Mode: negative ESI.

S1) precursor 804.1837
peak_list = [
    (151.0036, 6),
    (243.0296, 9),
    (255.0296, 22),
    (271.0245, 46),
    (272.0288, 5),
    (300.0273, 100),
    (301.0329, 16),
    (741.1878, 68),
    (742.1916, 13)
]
No annotation. Collision energy 27.5.

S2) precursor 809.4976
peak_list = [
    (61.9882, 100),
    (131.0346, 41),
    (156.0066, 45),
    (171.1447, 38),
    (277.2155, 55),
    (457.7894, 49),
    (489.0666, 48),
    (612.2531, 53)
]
Unassigned. Collision energy 27.5.

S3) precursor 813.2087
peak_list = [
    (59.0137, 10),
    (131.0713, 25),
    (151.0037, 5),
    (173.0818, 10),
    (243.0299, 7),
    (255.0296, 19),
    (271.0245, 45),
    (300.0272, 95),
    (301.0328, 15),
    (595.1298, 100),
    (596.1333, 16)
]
The ion is C35H41O22-. Collision energy 27.5.
Assigned peaks: 595.1298 C26H27O16- | 300.0272 C15H8O7-• | 243.0299 C13H7O5- | 173.0818 C8H13O4- | 131.0713 C6H11O3- | 59.0137 C2H3O2-

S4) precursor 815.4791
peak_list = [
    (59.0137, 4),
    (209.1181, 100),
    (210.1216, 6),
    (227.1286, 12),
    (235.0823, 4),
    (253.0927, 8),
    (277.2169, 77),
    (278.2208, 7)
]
Unknown. Collision energy 27.5.

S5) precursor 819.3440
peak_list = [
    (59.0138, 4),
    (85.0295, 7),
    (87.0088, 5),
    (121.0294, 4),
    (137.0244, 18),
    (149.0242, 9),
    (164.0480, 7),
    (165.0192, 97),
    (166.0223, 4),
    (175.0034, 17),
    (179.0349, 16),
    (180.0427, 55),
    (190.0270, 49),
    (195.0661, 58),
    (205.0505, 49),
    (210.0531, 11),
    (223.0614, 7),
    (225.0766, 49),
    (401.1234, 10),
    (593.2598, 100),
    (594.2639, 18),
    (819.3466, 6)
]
Not annotated. Collision energy 27.5.

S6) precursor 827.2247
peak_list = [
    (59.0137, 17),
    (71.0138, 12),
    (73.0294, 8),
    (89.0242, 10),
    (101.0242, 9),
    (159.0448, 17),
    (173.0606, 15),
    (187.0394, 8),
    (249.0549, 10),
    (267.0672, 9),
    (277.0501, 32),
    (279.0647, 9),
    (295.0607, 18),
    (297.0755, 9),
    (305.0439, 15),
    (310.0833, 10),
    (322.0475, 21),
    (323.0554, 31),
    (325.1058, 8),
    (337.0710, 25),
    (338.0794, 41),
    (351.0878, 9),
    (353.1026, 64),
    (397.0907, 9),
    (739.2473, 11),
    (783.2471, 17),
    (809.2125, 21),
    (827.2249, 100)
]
The ion is C36H43O22-. Collision energy 27.5.
Assigned peaks: 827.2249 C36H43O22- (precursor) | 739.2473 C34H43O18- loss of C2O4 | 353.1026 C20H17O6- | 351.0878 C20H15O6- | 338.0794 C19H14O6-• | 295.0607 C17H11O5- | 277.0501 C17H9O4- | 267.0672 C16H11O4- | 173.0606 C11H9O2- | 159.0448 C10H7O2- | 101.0242 C4H5O3- | 89.0242 C3H5O3- | 73.0294 C3H5O2- | 71.0138 C3H3O2- | 59.0137 C2H3O2-

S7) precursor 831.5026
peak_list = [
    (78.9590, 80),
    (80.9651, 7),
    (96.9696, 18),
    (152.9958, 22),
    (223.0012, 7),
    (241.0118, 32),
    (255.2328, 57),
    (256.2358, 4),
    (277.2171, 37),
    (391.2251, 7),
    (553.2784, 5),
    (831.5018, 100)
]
[M-H]- of PI 16:0_18:3, C43H77O13P (rule-based lipid annotation). Collision energy 27.5.
Assigned peaks: 831.5018 C43H76O13P- (precursor) | 553.2784 C25H46O11P- | 391.2251 C19H36O6P- | 277.2171 C18H29O2- | 255.2328 C16H31O2- | 241.0118 C6H10O8P- | 223.0012 C6H8O7P- | 152.9958 C3H6O5P- | 96.9696 H2O4P- | 78.9590 O3P-

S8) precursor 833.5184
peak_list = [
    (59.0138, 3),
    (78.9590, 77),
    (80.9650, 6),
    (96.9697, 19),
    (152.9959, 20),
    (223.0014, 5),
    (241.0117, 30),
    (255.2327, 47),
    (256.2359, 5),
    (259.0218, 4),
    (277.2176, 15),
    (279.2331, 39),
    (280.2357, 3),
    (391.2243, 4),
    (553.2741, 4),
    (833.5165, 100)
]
Lipid: PI 16:0_18:2 (C43H79O13P, [M-H]-). Double-bond positions are not determined. Collision energy 27.5.
Assigned peaks: 833.5165 C43H78O13P- (precursor) | 279.2331 C18H31O2- | 277.2176 C18H29O2- | 255.2327 C16H31O2- | 241.0117 C6H10O8P- | 223.0014 C6H8O7P- | 152.9959 C3H6O5P- | 96.9697 H2O4P- | 78.9590 O3P- | 59.0138 C2H3O2-

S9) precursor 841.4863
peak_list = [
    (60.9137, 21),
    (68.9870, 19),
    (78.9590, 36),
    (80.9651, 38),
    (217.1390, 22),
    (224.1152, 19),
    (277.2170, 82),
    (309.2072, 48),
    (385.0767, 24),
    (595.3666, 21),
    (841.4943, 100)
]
Unassigned. Collision energy 27.5.

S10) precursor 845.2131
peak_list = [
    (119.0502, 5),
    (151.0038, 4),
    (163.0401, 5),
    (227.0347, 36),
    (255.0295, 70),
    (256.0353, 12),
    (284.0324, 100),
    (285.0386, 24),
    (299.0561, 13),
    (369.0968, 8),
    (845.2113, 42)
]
Ion C39H41O21-, likely [M-H]- of C39H42O21; structure open. Collision energy 27.5.
Assigned peaks: 845.2113 C39H41O21- (precursor) | 299.0561 C16H11O6- | 284.0324 C15H8O6-• | 227.0347 C13H7O4- | 163.0401 C9H7O3- | 119.0502 C8H7O-

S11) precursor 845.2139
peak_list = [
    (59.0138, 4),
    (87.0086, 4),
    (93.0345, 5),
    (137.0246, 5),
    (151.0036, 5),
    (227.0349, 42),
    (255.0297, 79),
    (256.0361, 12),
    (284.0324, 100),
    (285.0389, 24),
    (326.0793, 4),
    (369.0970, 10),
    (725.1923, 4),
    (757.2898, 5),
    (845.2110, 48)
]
Ion C39H41O21-, likely [M-H]- of C39H42O21; structure open. Likely class: Flavonoids. Collision energy 27.5.
Assigned peaks: 845.2110 C39H41O21- (precursor) | 725.1923 C32H37O19- loss of C7H4O2 | 284.0324 C15H8O6-• | 227.0349 C13H7O4- | 137.0246 C7H5O3- | 93.0345 C6H5O- | 87.0086 C3H3O3- | 59.0138 C2H3O2-

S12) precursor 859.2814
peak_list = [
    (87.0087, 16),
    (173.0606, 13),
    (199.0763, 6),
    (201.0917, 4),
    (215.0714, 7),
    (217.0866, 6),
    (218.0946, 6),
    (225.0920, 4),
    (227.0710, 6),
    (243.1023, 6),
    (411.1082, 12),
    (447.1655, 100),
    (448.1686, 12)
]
Unknown. Collision energy 27.5.

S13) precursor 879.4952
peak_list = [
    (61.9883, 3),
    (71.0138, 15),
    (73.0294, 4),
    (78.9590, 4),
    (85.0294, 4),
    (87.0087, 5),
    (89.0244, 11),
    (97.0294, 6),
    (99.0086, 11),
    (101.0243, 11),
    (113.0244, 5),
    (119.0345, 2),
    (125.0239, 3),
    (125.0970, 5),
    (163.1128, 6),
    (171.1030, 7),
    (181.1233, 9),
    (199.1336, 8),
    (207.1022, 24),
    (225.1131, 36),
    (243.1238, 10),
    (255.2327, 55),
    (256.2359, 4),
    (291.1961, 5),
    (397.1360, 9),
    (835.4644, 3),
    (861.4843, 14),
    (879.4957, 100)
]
Ion C43H75O18-, likely [M-H]- of C43H76O18; structure open. Collision energy 27.5.
Assigned peaks: 879.4957 C43H75O18- (precursor) | 861.4843 C43H73O17- loss of H2O | 397.1360 C15H25O12- | 291.1961 C18H27O3- | 255.2327 C16H31O2- | 243.1238 C12H19O5- | 225.1131 C12H17O4- | 207.1022 C12H15O3- | 199.1336 C11H19O3- | 181.1233 C11H17O2- | 171.1030 C9H15O3- | 163.1128 C11H15O- | 125.0970 C8H13O- | 125.0239 C6H5O3- | 119.0345 C4H7O4- | 113.0244 C5H5O3- | 101.0243 C4H5O3- | 99.0086 C4H3O3- | 97.0294 C5H5O2- | 89.0244 C3H5O3- | 87.0087 C3H3O3- | 85.0294 C4H5O2- | 73.0294 C3H5O2- | 71.0138 C3H3O2-

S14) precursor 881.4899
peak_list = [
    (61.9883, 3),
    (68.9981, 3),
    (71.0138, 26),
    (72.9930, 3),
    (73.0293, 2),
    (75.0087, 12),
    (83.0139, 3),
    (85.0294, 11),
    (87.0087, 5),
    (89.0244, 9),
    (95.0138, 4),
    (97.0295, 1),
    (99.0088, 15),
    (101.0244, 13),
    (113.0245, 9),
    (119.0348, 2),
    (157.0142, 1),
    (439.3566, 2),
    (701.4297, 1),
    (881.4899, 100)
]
Level 3: related to the [M-H]- ion of a known compound, CC1OC(OC2C(OC3C(OC4CCC5(C)C(CCC6(C)C5CC=C5C7CC(C)(C)CC(O)C7(C)CCC56C)C4(C)C)OC(C(=O)O)C(O)C3O)OC(CO)C(O)C2O)C(O)C(O)C1O, with -C2H4O (-44.0262 Da). Formula C46H74O16, [M-H]-. Treat the relationship as a lead only. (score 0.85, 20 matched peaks). Collision energy 27.5.
Assigned peaks: 881.4899 C46H73O16- (precursor) | 157.0142 C6H5O5- | 119.0348 C4H7O4- | 113.0245 C5H5O3- | 101.0244 C4H5O3- | 99.0088 C4H3O3- | 97.0295 C5H5O2- | 95.0138 C5H3O2- | 89.0244 C3H5O3- | 87.0087 C3H3O3- | 85.0294 C4H5O2- | 83.0139 C4H3O2- | 75.0087 C2H3O3- | 73.0293 C3H5O2- | 72.9930 C2HO3- | 71.0138 C3H3O2- | 68.9981 C3HO2-

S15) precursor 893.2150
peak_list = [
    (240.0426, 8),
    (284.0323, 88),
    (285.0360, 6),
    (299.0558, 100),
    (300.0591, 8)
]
Unassigned. Collision energy 27.5.

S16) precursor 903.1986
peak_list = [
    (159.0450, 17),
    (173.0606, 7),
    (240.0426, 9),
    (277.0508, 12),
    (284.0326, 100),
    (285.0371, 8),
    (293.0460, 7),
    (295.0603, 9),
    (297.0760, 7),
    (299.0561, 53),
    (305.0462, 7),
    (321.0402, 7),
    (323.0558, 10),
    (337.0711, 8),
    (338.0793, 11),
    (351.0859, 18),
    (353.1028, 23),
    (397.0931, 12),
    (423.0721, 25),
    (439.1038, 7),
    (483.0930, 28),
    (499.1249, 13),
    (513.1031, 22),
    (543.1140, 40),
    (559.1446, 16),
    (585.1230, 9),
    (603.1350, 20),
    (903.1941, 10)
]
No confident match or formula. Collision energy 27.5.

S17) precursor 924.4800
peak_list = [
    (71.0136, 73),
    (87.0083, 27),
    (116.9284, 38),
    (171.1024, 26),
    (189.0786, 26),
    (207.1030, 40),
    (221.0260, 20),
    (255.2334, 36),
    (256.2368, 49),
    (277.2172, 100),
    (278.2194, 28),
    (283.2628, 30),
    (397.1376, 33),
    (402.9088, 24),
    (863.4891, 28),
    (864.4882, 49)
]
No confident match or formula. Collision energy 27.5.

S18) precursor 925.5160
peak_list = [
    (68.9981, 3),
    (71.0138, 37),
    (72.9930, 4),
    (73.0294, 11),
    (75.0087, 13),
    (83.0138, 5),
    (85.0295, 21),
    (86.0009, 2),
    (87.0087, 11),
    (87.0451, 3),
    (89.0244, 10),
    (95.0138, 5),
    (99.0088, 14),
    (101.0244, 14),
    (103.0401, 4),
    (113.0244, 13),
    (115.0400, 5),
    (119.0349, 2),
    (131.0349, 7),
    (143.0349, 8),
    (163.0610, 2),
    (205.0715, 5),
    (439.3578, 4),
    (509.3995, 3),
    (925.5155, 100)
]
[M-H]- of C48H78O17; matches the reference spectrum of CC1OC(OC2C(OC3C(OC4CCC5(C)C(CCC6(C)C5CC=C5C7CC(C)(C)CC(O)C7(C)CCC56C)C4(C)C)OC(C(=O)O)C(O)C3O)OC(CO)C(O)C2O)C(O)C(O)C1O. No standard was run, so an isomer is possible. (Lipids and lipid-like molecules / Prenol lipids). Collision energy 27.5.
Assigned peaks: 925.5155 C48H77O17- (precursor) | 509.3995 C34H53O3- | 439.3578 C30H47O2- | 205.0715 C8H13O6- | 143.0349 C6H7O4- | 131.0349 C5H7O4- | 119.0349 C4H7O4- | 115.0400 C5H7O3- | 113.0244 C5H5O3- | 103.0401 C4H7O3- | 101.0244 C4H5O3- | 99.0088 C4H3O3- | 95.0138 C5H3O2- | 89.0244 C3H5O3- | 87.0451 C4H7O2- | 87.0087 C3H3O3- | 85.0295 C4H5O2- | 83.0138 C4H3O2- | 75.0087 C2H3O3- | 73.0294 C3H5O2- | 72.9930 C2HO3- | 71.0138 C3H3O2- | 68.9981 C3HO2-

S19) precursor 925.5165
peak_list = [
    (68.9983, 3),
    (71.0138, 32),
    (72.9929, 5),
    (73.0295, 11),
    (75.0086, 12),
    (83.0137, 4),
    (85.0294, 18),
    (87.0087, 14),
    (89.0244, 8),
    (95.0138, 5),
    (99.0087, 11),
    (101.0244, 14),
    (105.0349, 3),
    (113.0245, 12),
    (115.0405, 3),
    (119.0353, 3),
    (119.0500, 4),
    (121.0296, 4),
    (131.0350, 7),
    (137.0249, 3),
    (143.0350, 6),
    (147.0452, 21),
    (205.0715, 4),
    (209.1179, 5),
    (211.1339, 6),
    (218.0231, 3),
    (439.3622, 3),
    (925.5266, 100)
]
C48H78O17, [M-H]-: CC1OC(OC2C(OC3C(OC4CCC5(C)C(CCC6(C)C5CC=C5C7CC(C)(C)CC(O)C7(C)CCC56C)C4(C)C)OC(C(=O)O)C(O)C3O)OC(CO)C(O)C2O)C(O)C(O)C1O or an isomer (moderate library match). Compound class: Lipids and lipid-like molecules > Prenol lipids. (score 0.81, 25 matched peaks). Collision energy 27.5.
Assigned peaks: 925.5266 C48H77O17- (precursor) | 205.0715 C8H13O6- | 143.0350 C6H7O4- | 131.0350 C5H7O4- | 119.0353 C4H7O4- | 115.0405 C5H7O3- | 113.0245 C5H5O3- | 101.0244 C4H5O3- | 99.0087 C4H3O3- | 95.0138 C5H3O2- | 89.0244 C3H5O3- | 87.0087 C3H3O3- | 85.0294 C4H5O2- | 83.0137 C4H3O2- | 75.0086 C2H3O3- | 73.0295 C3H5O2- | 72.9929 C2HO3- | 71.0138 C3H3O2- | 68.9983 C3HO2-

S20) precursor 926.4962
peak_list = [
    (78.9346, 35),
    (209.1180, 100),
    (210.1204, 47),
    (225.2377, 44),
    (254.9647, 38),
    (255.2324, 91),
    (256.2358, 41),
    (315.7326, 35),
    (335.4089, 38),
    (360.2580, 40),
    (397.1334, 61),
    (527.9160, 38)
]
Unassigned. Collision energy 27.5.
